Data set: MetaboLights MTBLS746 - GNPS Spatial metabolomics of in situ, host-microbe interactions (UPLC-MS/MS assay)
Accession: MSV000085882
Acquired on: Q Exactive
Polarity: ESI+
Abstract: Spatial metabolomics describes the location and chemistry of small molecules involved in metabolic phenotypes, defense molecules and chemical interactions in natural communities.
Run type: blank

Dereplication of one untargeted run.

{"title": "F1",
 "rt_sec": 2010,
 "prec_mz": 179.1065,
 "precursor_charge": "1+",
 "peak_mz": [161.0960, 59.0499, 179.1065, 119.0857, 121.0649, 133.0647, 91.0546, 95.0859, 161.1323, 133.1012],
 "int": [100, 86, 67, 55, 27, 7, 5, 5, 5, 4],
 "ion": ["C11H13O+ (loss of H2O)", "C3H7O+", "precursor", "C9H11+ (loss of C2H4O2)", "C8H9O+ (loss of C3H6O)", "C9H9O+ (loss of C2H6O)", "C7H7+ (loss of C4H8O2)", "C7H11+ (loss of C4H4O2)", "", "C10H13+ (loss of CH2O2)"]}
Call: Ion formula C11H15O2+; adduct and structure open.

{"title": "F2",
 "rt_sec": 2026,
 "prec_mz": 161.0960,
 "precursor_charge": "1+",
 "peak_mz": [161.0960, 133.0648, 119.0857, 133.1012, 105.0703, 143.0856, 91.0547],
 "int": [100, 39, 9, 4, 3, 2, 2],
 "ion": ["precursor", "C9H9O+ (loss of C2H4)", "C9H11+ (loss of C2H2O)", "C10H13+ (loss of CO)", "C8H9+ (loss of C3H4O)", "C11H11+ (loss of H2O)", "C7H7+ (loss of C4H6O)"]}
Call: Ion formula C11H13O+; adduct and structure open.

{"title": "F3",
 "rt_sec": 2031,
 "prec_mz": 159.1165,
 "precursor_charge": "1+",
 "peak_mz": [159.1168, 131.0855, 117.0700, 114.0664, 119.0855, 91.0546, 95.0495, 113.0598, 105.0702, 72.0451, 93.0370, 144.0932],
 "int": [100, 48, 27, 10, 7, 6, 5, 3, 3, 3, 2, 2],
 "ion": ["precursor", "C10H11+ (loss of C2H4)", "C9H9+ (loss of C3H6)", "", "C9H11+ (loss of C3H4)", "C7H7+ (loss of C5H8)", "", "", "C8H9+ (loss of C4H6)", "", "", ""]}
Call: Ion formula C12H15+; adduct and structure open.

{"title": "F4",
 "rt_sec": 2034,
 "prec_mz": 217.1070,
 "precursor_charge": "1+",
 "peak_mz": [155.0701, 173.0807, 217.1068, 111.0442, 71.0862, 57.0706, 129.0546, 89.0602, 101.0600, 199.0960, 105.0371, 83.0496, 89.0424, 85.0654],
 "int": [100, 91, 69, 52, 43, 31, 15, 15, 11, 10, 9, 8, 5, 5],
 "ion": ["C8H11O3+ (loss of C2H6O2)", "C8H13O4+ (loss of C2H4O)", "precursor", "C6H7O2+", "C5H11+", "C4H9+", "C6H9O3+ (loss of C4H8O2)", "C4H9O2+", "C5H9O2+", "C10H15O4+ (loss of H2O)", "", "C5H7O+", "", "C5H9O+"]}
Call: Ion formula C10H17O5+; adduct and structure open.

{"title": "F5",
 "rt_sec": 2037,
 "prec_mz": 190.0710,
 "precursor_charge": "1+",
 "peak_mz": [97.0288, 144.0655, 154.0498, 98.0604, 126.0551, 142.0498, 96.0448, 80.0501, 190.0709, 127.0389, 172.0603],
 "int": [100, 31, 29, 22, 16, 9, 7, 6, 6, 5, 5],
 "ion": ["C5H5O2+ (loss of C2H7NO3)", "C6H10NO3+ (loss of CH2O2)", "C7H8NO3+ (loss of 2 H2O)", "C5H8NO+ (loss of C2H4O4)", "C6H8NO2+ (loss of CH2O2 + H2O)", "C6H8NO3+ (loss of CH4O2)", "C5H6NO+ (loss of C2H6O4)", "C5H6N+", "precursor", "C6H7O3+ (loss of CH5NO2)", "C7H10NO4+ (loss of H2O)"]}
Call: Ion formula C7H12NO5+; adduct and structure open.

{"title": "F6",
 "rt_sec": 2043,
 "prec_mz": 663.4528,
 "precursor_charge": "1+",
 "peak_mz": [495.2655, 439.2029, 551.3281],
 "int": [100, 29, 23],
 "ion": ["C30H40O4P+", "C26H32O4P+", "C34H48O4P+"]}
Call: [M+H]+ of Tris(2,4-di-tert-butylphenyl)phosphate (C42H63O4P); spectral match. CC(C)(C)c1ccc(OP(=O)(Oc2ccc(C(C)(C)C)cc2C(C)(C)C)Oc2ccc(C(C)(C)C)cc2C(C)(C)C)c(C(C)(C)C)c1 Regioisomers cannot be ruled out by MS2.

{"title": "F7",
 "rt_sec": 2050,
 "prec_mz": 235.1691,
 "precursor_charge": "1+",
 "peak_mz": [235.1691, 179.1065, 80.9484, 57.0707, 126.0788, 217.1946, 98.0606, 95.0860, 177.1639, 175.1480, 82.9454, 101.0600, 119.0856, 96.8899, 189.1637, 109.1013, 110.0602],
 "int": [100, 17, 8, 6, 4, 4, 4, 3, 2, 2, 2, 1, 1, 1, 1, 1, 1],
 "ion": ["precursor", "C11H15O2+ (loss of C4H8)", "", "C4H9+", "", "", "", "C7H11+", "C13H21+ (loss of C2H2O2)", "C13H19+ (loss of C2H4O2)", "", "C5H9O2+", "C9H11+", "", "C14H21+ (loss of CH2O2)", "C8H13+", ""]}
Call: Ion formula C15H23O2+; adduct and structure open.
Ranked candidates for C15H22O2 [M+H]+: 26% 3,5-Ditert-butyl-4-hydroxybenzaldehyde, CC(C)(C)c1cc(C=O)cc(C(C)(C)C)c1O; 74% not listed

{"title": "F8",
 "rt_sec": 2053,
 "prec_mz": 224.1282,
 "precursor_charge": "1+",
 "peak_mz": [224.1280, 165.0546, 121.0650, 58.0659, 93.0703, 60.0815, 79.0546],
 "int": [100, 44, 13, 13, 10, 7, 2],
 "ion": ["precursor", "C9H9O3+ (loss of C3H9N)", "C8H9O+", "C3H8N+", "C7H9+", "C3H10N+", "C6H7+"]}
Call: Ion formula C12H18NO3+; adduct and structure open.

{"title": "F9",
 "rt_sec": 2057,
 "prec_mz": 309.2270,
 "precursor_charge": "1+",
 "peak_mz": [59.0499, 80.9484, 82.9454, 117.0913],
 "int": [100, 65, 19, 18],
 "ion": ["C3H7O+", "", "", "C6H13O2+"]}
Call: Ion C15H33O6+, likely [M+H]+ of C15H32O6; structure open.
Ranked candidates for C15H32O6 [M+H]+: 30% PPG (5), CC(O)COC(C)COC(C)COC(C)COC(C)CO; 5% CC(O)COCC(C)OC(C)COCC(C)OC(C)CO; 3% CC(O)COC(C)COCC(C)OCC(C)OCC(C)O; 62% not listed

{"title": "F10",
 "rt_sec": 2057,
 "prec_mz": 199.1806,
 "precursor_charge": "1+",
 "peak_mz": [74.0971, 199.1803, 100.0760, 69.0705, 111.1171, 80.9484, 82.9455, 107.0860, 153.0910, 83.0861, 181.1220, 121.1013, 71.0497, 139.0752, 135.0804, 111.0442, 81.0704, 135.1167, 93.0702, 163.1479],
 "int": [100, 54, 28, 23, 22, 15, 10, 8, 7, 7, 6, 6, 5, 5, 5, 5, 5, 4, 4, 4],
 "ion": ["C4H12N+", "precursor", "C5H10NO+ (loss of C6H13N)", "C5H9+", "C8H15+ (loss of C3H8N2O)", "", "", "C8H11+ (loss of C3H12N2O)", "", "C6H11+", "", "C9H13+ (loss of C2H10N2O)", "C4H7O+", "", "", "", "C6H9+", "C10H15+ (loss of CH8N2O)", "C7H9+", ""]}
Call: Ion C11H23N2O+, likely [M+H]+ of C11H22N2O; structure open.
Ranked candidates for C11H22N2O [M+H]+: 17% 3-cyclohexyl-1,1-diethylurea, CCN(CC)C(=O)NC1CCCCC1; 83% not listed

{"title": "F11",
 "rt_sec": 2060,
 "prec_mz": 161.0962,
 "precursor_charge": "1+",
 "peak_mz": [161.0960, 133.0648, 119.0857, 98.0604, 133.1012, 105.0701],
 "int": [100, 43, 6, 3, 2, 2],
 "ion": ["precursor", "C9H9O+ (loss of C2H4)", "C9H11+ (loss of C2H2O)", "", "C10H13+ (loss of CO)", "C8H9+ (loss of C3H4O)"]}
Call: Ion formula C11H13O+; adduct and structure open.

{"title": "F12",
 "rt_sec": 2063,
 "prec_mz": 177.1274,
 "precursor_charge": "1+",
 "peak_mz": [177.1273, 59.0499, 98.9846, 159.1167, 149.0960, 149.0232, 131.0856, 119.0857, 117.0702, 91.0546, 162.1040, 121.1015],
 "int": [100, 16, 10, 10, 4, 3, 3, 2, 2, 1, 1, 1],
 "ion": ["precursor", "C3H7O+", "", "C12H15+ (loss of H2O)", "C10H13O+ (loss of C2H4)", "", "C10H11+ (loss of C2H6O)", "C9H11+ (loss of C3H6O)", "C9H9+ (loss of C3H8O)", "C7H7+ (loss of C5H10O)", "", "C9H13+ (loss of C3H4O)"]}
Call: Ion formula C12H17O+; adduct and structure open.
